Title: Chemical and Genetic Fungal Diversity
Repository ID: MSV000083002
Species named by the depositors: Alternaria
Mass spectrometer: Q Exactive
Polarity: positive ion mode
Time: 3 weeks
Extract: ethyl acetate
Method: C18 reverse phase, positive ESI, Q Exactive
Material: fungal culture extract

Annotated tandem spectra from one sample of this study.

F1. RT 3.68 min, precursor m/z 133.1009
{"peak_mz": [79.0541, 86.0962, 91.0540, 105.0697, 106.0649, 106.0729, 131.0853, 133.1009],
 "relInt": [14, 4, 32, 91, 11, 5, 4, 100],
 "assignment": ["C6H7+ (loss of C4H6)", "", "C7H7+ (loss of C3H6)", "C8H9+ (loss of C2H4)", "", "", "", "C10H13+ precursor"]}
What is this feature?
The ion is C10H13+.

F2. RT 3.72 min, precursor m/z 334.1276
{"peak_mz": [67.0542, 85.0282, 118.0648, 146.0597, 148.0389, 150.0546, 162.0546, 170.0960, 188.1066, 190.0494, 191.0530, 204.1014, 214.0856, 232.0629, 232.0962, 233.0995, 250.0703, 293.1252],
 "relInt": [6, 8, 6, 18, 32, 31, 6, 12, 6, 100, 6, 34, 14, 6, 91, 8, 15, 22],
 "assignment": ["C5H7+", "C4H5O2+", "C8H8N+", "C9H8NO+", "C8H6NO2+", "C8H8NO2+", "C9H8NO2+", "C12H12N+", "C12H14NO+", "C10H8NO3+", "", "C12H14NO2+", "C13H12NO2+", "", "C13H14NO3+", "", "C12H12NO5+ (loss of C5H8O)", "C15H19NO5+•"]}
Best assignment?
Ion C17H20NO6+, likely [M+H]+ of C17H19NO6; structure open.

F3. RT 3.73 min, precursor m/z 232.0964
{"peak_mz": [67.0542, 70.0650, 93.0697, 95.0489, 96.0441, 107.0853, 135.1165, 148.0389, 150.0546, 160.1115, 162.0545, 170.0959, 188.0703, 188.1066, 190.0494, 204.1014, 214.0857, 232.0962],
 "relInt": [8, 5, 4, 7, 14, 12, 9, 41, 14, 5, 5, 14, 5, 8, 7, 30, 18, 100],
 "assignment": ["C5H7+", "C4H8N+", "C7H9+", "C6H7O+", "C5H6NO+", "C8H11+", "", "C8H6NO2+ (loss of C5H8O)", "C8H8NO2+ (loss of C5H6O)", "C11H14N+ (loss of C2O3)", "C9H8NO2+ (loss of C4H6O)", "C12H12N+ (loss of CH2O3)", "C11H10NO2+ (loss of C2H4O)", "C12H14NO+ (loss of CO2)", "C10H8NO3+ (loss of C3H6)", "C12H14NO2+ (loss of CO)", "C13H12NO2+ (loss of H2O)", "C13H14NO3+ precursor"]}
Best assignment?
The ion is C13H14NO3+.
